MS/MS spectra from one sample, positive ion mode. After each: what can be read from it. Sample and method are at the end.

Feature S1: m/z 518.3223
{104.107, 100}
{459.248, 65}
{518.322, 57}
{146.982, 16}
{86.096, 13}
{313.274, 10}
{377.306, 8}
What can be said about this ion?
C24H50NO7P, seen as [M+Na]+: LPC 16:0. Elutes at 1041 s.
Peak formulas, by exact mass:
518.322 precursor
459.248 C21H41NaO7P+ (C3H9N lost)
313.274 C19H37O3+
146.982 C2H5NaO4P+
104.107 C5H14NO+
86.096 C5H12N+

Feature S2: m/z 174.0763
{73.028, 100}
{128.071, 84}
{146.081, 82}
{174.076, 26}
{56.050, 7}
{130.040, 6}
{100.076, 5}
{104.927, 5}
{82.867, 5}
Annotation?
Composition C7H12NO4+; not identified further. Elutes at 1041 s.
Peak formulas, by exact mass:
174.076 precursor
146.081 C6H12NO3+ (CO lost)
128.071 C6H10NO2+ (CH2O2 lost)
100.076 C5H10NO+ (C2H2O3 lost)
73.028 C3H5O2+ (C4H7NO2 lost)
56.050 C3H6N+ (C4H6O4 lost)

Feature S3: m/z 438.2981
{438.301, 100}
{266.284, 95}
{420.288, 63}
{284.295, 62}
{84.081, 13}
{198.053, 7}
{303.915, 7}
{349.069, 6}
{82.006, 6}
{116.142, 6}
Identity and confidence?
Tentative: LPE O-16:1 (C21H44NO6P, [M+H]+). Elutes at 1042 s.
Peak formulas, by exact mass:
438.301 precursor
420.288 C21H43NO5P+ (H2O lost)
284.295 C18H38NO+ (C3H7O5P lost)
266.284 C18H36N+ (C3H9O6P lost)
198.053 C5H13NO5P+
84.081 C5H10N+

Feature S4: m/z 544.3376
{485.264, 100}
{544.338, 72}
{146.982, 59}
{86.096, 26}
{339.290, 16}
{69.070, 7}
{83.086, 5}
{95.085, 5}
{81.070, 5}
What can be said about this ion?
Composition C26H52NNaO7P+; not identified further. Likely class: Glycerophospholipids. Elutes at 1042 s.
Peak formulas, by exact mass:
544.338 precursor
485.264 C23H43NaO7P+ (C3H9N lost)
339.290 C21H39O3+
146.982 C2H5NaO4P+
95.085 C7H11+
86.096 C5H12N+
83.086 C6H11+
81.070 C6H9+
69.070 C5H9+

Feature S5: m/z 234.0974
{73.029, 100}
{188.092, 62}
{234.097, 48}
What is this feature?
Composition C9H16NO6+; not identified further. Likely class: Carboxylic acids and derivatives. Elutes at 1043 s.
Peak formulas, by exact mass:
234.097 precursor
188.092 C8H14NO4+ (CH2O2 lost)
73.029 C3H5O2+ (C6H11NO4 lost)
Ranked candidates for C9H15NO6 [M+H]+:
2-[bis(2-formyloxyethyl)amino]ethyl formate, O=COCCN(CCOC=O)CCOC=O: 0.42
3-[bis(2-formyloxyethyl)amino]propanoic acid, O=COCCN(CCOC=O)CCC(=O)O: 0.05
3-[bis(2-carboxyethyl)amino]propanoic acid, O=C(O)CCN(CCC(=O)O)CCC(=O)O: 0.04
not listed: 0.49

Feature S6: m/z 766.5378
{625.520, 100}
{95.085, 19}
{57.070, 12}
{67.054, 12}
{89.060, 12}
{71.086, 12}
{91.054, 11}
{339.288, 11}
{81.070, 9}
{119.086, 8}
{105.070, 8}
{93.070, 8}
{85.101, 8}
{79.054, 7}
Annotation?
PE 38:5, C43H76NO8P, [M+H]+; phosphatidylethanolamine by its class-specific fragments. Elutes at 1043 s.
Peak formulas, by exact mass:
625.520 C41H69O4+ (C2H8NO4P lost)
119.086 C9H11+
105.070 C8H9+
95.085 C7H11+
93.070 C7H9+
91.054 C7H7+
85.101 C6H13+
81.070 C6H9+
79.054 C6H7+
71.086 C5H11+
67.054 C5H7+
57.070 C4H9+

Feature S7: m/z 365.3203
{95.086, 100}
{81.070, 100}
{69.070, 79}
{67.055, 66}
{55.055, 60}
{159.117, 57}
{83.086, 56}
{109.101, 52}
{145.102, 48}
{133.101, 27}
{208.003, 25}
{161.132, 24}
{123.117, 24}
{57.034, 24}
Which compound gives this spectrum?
Composition C27H41+; not identified further. Elutes at 1043 s.
Peak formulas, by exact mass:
161.132 C12H17+
159.117 C12H15+
145.102 C11H13+
133.101 C10H13+
123.117 C9H15+
109.101 C8H13+
95.086 C7H11+
83.086 C6H11+
81.070 C6H9+
69.070 C5H9+
67.055 C5H7+
55.055 C4H7+
Ranked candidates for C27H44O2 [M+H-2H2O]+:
CC(C)=CCCC(C)C1CCC2C3C(O)C=C4CC(O)CCC4(C)C3CCC12C: 0.09
cholesta-5,7-dien-3beta,25-diol, CC(CCCC(C)(C)O)C1CCC2C3=CC=C4CC(O)CCC4(C)C3CCC21C: 0.04
not listed: 0.87

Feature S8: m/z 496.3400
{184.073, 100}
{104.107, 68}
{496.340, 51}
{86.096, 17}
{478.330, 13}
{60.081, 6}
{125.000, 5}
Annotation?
[M+H]+ of LPC 16:0, C24H50NO7P (rule-based lipid annotation). Elutes at 1044 s.
Peak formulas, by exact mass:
496.340 precursor
478.330 C24H49NO6P+ (H2O lost)
184.073 C5H15NO4P+
125.000 C2H6O4P+
104.107 C5H14NO+
86.096 C5H12N+
60.081 C3H10N+

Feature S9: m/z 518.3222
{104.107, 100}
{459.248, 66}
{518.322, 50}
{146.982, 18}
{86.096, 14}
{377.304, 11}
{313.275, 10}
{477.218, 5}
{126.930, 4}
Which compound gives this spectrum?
Lipid LPC 16:0 (C24H50NO7P, [M+Na]+), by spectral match. Elutes at 1045 s.
Peak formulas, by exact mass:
518.322 precursor
459.248 C21H41NaO7P+ (C3H9N lost)
313.275 C19H37O3+
146.982 C2H5NaO4P+
104.107 C5H14NO+
86.096 C5H12N+

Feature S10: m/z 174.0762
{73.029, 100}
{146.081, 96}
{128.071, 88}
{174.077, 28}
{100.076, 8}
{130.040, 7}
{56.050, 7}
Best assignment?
Composition C7H12NO4+; not identified further. Elutes at 1046 s.
Peak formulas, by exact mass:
174.077 precursor
146.081 C6H12NO3+ (CO lost)
128.071 C6H10NO2+ (CH2O2 lost)
100.076 C5H10NO+ (C2H2O3 lost)
73.029 C3H5O2+ (C4H7NO2 lost)
56.050 C3H6N+ (C4H6O4 lost)

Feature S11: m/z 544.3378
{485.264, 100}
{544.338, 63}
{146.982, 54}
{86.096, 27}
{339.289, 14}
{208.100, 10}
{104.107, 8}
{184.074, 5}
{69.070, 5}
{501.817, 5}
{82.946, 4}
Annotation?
Likely formula C26H52NO7P ([M+Na]+, ion C26H52NNaO7P+). Elutes at 1046 s.
Peak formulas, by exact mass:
544.338 precursor
485.264 C23H43NaO7P+ (C3H9N lost)
339.289 C21H39O3+
146.982 C2H5NaO4P+
104.107 C5H14NO+
86.096 C5H12N+
69.070 C5H9+

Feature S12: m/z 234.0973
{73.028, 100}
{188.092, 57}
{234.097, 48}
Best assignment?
Composition C9H16NO6+; not identified further. Elutes at 1047 s.
Peak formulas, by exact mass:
234.097 precursor
188.092 C8H14NO4+ (CH2O2 lost)
73.028 C3H5O2+ (C6H11NO4 lost)
Ranked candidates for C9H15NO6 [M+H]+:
2-[bis(2-formyloxyethyl)amino]ethyl formate, O=COCCN(CCOC=O)CCOC=O: 0.42
3-[bis(2-formyloxyethyl)amino]propanoic acid, O=COCCN(CCOC=O)CCC(=O)O: 0.05
3-[bis(2-carboxyethyl)amino]propanoic acid, O=C(O)CCN(CCC(=O)O)CCC(=O)O: 0.04
not listed: 0.49

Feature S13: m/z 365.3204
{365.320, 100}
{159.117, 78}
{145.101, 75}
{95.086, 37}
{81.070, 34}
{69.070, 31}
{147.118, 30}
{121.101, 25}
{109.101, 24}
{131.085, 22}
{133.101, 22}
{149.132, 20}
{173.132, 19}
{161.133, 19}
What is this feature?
Composition C27H41+; not identified further. Elutes at 1048 s.
Peak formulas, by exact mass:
365.320 precursor
173.132 C13H17+ (C14H24 lost)
161.133 C12H17+
159.117 C12H15+
149.132 C11H17+
147.118 C11H15+
145.101 C11H13+
133.101 C10H13+
131.085 C10H11+
121.101 C9H13+
109.101 C8H13+
95.086 C7H11+
81.070 C6H9+
69.070 C5H9+
Ranked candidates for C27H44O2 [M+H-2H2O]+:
CC(C)=CCCC(C)C1CCC2C3C(O)C=C4CC(O)CCC4(C)C3CCC12C: 0.09
cholesta-5,7-dien-3beta,25-diol, CC(CCCC(C)(C)O)C1CCC2C3=CC=C4CC(O)CCC4(C)C3CCC21C: 0.04
not listed: 0.87

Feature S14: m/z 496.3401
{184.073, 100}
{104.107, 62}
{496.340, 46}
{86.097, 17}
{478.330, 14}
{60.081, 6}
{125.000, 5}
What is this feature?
LPC 16:0, C24H50NO7P, [M+H]+; lysophosphatidylcholine by its class-specific fragments. Elutes at 1049 s.
Peak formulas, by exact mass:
496.340 precursor
478.330 C24H49NO6P+ (H2O lost)
184.073 C5H15NO4P+
125.000 C2H6O4P+
104.107 C5H14NO+
86.097 C5H12N+
60.081 C3H10N+

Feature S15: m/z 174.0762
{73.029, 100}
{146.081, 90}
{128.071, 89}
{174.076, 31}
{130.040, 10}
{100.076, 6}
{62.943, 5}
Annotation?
Composition C7H12NO4+; not identified further. Elutes at 1050 s.
Peak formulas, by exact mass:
174.076 precursor
146.081 C6H12NO3+ (CO lost)
128.071 C6H10NO2+ (CH2O2 lost)
100.076 C5H10NO+ (C2H2O3 lost)
73.029 C3H5O2+ (C4H7NO2 lost)

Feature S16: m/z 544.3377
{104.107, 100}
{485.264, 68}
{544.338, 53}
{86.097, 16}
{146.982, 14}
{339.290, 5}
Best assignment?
LPC 18:1, C26H52NO7P, [M+Na]+ (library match). Double-bond position and branching are not determined. Elutes at 1050 s.
Peak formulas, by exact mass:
544.338 precursor
485.264 C23H43NaO7P+ (C3H9N lost)
339.290 C21H39O3+
146.982 C2H5NaO4P+
104.107 C5H14NO+
86.097 C5H12N+

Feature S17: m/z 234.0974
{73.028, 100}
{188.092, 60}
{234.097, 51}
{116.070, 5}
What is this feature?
Composition C9H16NO6+; not identified further. Likely class: Carboxylic acids and derivatives. Elutes at 1051 s.
Peak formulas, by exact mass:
234.097 precursor
188.092 C8H14NO4+ (CH2O2 lost)
116.070 C5H10NO2+ (C4H6O4 lost)
73.028 C3H5O2+ (C6H11NO4 lost)
Ranked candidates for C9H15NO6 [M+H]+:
2-[bis(2-formyloxyethyl)amino]ethyl formate, O=COCCN(CCOC=O)CCOC=O: 0.42
3-[bis(2-formyloxyethyl)amino]propanoic acid, O=COCCN(CCOC=O)CCC(=O)O: 0.05
3-[bis(2-carboxyethyl)amino]propanoic acid, O=C(O)CCN(CCC(=O)O)CCC(=O)O: 0.04
not listed: 0.49

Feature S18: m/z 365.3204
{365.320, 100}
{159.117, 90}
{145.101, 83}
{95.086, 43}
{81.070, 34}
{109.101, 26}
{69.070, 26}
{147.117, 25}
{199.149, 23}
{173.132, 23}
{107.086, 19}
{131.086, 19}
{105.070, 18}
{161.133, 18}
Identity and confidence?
Composition C27H41+; not identified further. Elutes at 1052 s.
Peak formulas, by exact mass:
365.320 precursor
199.149 C15H19+ (C12H22 lost)
173.132 C13H17+ (C14H24 lost)
161.133 C12H17+
159.117 C12H15+
147.117 C11H15+
145.101 C11H13+
131.086 C10H11+
109.101 C8H13+
107.086 C8H11+
105.070 C8H9+
95.086 C7H11+
81.070 C6H9+
69.070 C5H9+
Ranked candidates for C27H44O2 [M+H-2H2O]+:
CC(C)=CCCC(C)C1CCC2C3C(O)C=C4CC(O)CCC4(C)C3CCC12C: 0.09
cholesta-5,7-dien-3beta,25-diol, CC(CCCC(C)(C)O)C1CCC2C3=CC=C4CC(O)CCC4(C)C3CCC21C: 0.04
not listed: 0.87

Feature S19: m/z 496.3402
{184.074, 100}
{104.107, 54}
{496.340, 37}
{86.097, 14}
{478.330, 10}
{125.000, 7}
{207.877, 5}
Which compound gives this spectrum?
Level 3: LPC 16:0 | C24H50NO7P | [M+H]+. Elutes at 1053 s.
Peak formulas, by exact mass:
496.340 precursor
478.330 C24H49NO6P+ (H2O lost)
184.074 C5H15NO4P+
125.000 C2H6O4P+
104.107 C5H14NO+
86.097 C5H12N+

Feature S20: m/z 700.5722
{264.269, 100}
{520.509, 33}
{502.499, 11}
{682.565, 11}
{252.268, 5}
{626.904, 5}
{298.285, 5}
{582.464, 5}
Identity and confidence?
hexosylceramide; HexCer 18:1;O2/16:0; C40H77NO8; [M+H]+. Double-bond positions are not determined. Elutes at 1054 s.
Peak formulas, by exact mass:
520.509 C34H66NO2+ (C6H12O6 lost)
502.499 C34H64NO+ (C6H14O7 lost)
264.269 C18H34N+

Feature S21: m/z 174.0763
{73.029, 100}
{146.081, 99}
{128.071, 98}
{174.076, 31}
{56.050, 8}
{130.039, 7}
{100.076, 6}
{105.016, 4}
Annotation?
Composition C7H12NO4+; not identified further. Elutes at 1054 s.
Peak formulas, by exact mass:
174.076 precursor
146.081 C6H12NO3+ (CO lost)
128.071 C6H10NO2+ (CH2O2 lost)
100.076 C5H10NO+ (C2H2O3 lost)
73.029 C3H5O2+ (C4H7NO2 lost)
56.050 C3H6N+ (C4H6O4 lost)

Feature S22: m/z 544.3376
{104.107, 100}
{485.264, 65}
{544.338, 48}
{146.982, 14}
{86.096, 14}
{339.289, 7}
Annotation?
Lipid LPC 18:1 (C26H52NO7P, [M+Na]+), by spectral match. Double-bond position and branching are not determined. Elutes at 1054 s.
Peak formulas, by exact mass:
544.338 precursor
485.264 C23H43NaO7P+ (C3H9N lost)
339.289 C21H39O3+
146.982 C2H5NaO4P+
104.107 C5H14NO+
86.096 C5H12N+

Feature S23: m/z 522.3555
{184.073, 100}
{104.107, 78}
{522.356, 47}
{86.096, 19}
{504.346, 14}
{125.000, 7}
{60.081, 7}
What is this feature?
Fragments are those of a lysophosphatidylcholine. Mass fits LPC 18:1, C26H52NO7P, as [M+H]+. Elutes at 1055 s.
Peak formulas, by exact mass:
522.356 precursor
504.346 C26H51NO6P+ (H2O lost)
184.073 C5H15NO4P+
125.000 C2H6O4P+
104.107 C5H14NO+
86.096 C5H12N+
60.081 C3H10N+

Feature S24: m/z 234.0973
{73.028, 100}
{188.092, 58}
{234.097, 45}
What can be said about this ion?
Composition C9H16NO6+; not identified further. Elutes at 1056 s.
Peak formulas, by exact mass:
234.097 precursor
188.092 C8H14NO4+ (CH2O2 lost)
73.028 C3H5O2+ (C6H11NO4 lost)
Ranked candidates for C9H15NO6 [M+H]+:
2-[bis(2-formyloxyethyl)amino]ethyl formate, O=COCCN(CCOC=O)CCOC=O: 0.42
3-[bis(2-formyloxyethyl)amino]propanoic acid, O=COCCN(CCOC=O)CCC(=O)O: 0.05
3-[bis(2-carboxyethyl)amino]propanoic acid, O=C(O)CCN(CCC(=O)O)CCC(=O)O: 0.04
not listed: 0.49

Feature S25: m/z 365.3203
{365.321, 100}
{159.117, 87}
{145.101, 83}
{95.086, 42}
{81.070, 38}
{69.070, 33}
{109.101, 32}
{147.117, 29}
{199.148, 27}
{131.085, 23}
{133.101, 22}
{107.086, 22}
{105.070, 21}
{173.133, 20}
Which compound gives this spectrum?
Composition C27H41+; not identified further. Likely class: Steroids and steroid derivatives. Elutes at 1056 s.
Peak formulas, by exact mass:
365.321 precursor
199.148 C15H19+ (C12H22 lost)
173.133 C13H17+ (C14H24 lost)
159.117 C12H15+
147.117 C11H15+
145.101 C11H13+
133.101 C10H13+
131.085 C10H11+
109.101 C8H13+
107.086 C8H11+
105.070 C8H9+
95.086 C7H11+
81.070 C6H9+
69.070 C5H9+
Ranked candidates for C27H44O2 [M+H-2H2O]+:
CC(C)=CCCC(C)C1CCC2C3C(O)C=C4CC(O)CCC4(C)C3CCC12C: 0.09
cholesta-5,7-dien-3beta,25-diol, CC(CCCC(C)(C)O)C1CCC2C3=CC=C4CC(O)CCC4(C)C3CCC21C: 0.04
not listed: 0.87

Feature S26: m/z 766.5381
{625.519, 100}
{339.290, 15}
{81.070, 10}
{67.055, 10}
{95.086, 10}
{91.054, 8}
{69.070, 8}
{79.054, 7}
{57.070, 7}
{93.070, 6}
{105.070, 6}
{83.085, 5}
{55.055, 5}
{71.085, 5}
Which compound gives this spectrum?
Level 3: PE 38:5 | C43H76NO8P | [M+H]+. Elutes at 1057 s.
Peak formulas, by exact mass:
625.519 C41H69O4+ (C2H8NO4P lost)
339.290 C21H39O3+
105.070 C8H9+
95.086 C7H11+
93.070 C7H9+
91.054 C7H7+
83.085 C6H11+
81.070 C6H9+
79.054 C6H7+
71.085 C5H11+
69.070 C5H9+
67.055 C5H7+
57.070 C4H9+
55.055 C4H7+

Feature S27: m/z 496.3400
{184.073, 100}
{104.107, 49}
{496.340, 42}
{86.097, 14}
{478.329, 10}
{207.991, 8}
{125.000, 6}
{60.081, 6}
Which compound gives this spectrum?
Level 3: LPC 16:0 | C24H50NO7P | [M+H]+. Elutes at 1058 s.
Peak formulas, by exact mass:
496.340 precursor
478.329 C24H49NO6P+ (H2O lost)
184.073 C5H15NO4P+
125.000 C2H6O4P+
104.107 C5H14NO+
86.097 C5H12N+
60.081 C3H10N+

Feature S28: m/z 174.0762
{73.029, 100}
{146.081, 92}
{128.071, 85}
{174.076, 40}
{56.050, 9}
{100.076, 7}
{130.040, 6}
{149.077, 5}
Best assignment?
Composition C7H12NO4+; not identified further. Elutes at 1059 s.
Peak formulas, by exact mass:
174.076 precursor
146.081 C6H12NO3+ (CO lost)
128.071 C6H10NO2+ (CH2O2 lost)
100.076 C5H10NO+ (C2H2O3 lost)
73.029 C3H5O2+ (C4H7NO2 lost)
56.050 C3H6N+ (C4H6O4 lost)

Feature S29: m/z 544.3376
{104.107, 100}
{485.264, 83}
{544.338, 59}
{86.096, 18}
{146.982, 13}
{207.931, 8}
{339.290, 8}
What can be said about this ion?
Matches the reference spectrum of LPC 18:1: C26H52NO7P, ion [M+Na]+. The chain is known only by its carbons and double bonds. Elutes at 1059 s.
Peak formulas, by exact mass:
544.338 precursor
485.264 C23H43NaO7P+ (C3H9N lost)
339.290 C21H39O3+
146.982 C2H5NaO4P+
104.107 C5H14NO+
86.096 C5H12N+

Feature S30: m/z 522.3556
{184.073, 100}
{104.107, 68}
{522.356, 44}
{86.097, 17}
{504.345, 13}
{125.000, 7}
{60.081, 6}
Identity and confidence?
Lipid: LPC 18:1 (C26H52NO7P, [M+H]+). Elutes at 1060 s.
Peak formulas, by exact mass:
522.356 precursor
504.345 C26H51NO6P+ (H2O lost)
184.073 C5H15NO4P+
125.000 C2H6O4P+
104.107 C5H14NO+
86.097 C5H12N+
60.081 C3H10N+

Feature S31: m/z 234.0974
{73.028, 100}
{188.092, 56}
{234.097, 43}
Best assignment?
Composition C9H16NO6+; not identified further. Likely class: Carboxylic acids and derivatives. Elutes at 1060 s.
Peak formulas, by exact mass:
234.097 precursor
188.092 C8H14NO4+ (CH2O2 lost)
73.028 C3H5O2+ (C6H11NO4 lost)
Ranked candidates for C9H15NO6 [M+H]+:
2-[bis(2-formyloxyethyl)amino]ethyl formate, O=COCCN(CCOC=O)CCOC=O: 0.42
3-[bis(2-formyloxyethyl)amino]propanoic acid, O=COCCN(CCOC=O)CCC(=O)O: 0.05
3-[bis(2-carboxyethyl)amino]propanoic acid, O=C(O)CCN(CCC(=O)O)CCC(=O)O: 0.04
not listed: 0.49

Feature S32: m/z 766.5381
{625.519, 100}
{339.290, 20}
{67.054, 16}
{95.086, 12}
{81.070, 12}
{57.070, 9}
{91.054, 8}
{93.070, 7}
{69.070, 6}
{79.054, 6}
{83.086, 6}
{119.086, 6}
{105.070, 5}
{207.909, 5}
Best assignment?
PE 38:5, C43H76NO8P, [M+H]+; phosphatidylethanolamine by its class-specific fragments. Elutes at 1061 s.
Peak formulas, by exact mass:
625.519 C41H69O4+ (C2H8NO4P lost)
339.290 C21H39O3+
119.086 C9H11+
105.070 C8H9+
95.086 C7H11+
93.070 C7H9+
91.054 C7H7+
83.086 C6H11+
81.070 C6H9+
79.054 C6H7+
69.070 C5H9+
67.054 C5H7+
57.070 C4H9+

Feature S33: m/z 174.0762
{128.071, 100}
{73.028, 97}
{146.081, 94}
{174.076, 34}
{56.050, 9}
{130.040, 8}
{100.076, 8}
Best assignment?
Composition C7H12NO4+; not identified further. Elutes at 1063 s.
Peak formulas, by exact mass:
174.076 precursor
146.081 C6H12NO3+ (CO lost)
128.071 C6H10NO2+ (CH2O2 lost)
100.076 C5H10NO+ (C2H2O3 lost)
73.028 C3H5O2+ (C4H7NO2 lost)
56.050 C3H6N+ (C4H6O4 lost)

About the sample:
Acquired on: Q Exactive HF
Preparation in this study: Untargeted LC-MS on Q Exactive HF with data-dependent acquisition, reversed-phase and HILIC, positive mode.
Run details: run type: pooled QC; method: reversed-phase LC, positive mode, DDA
Project: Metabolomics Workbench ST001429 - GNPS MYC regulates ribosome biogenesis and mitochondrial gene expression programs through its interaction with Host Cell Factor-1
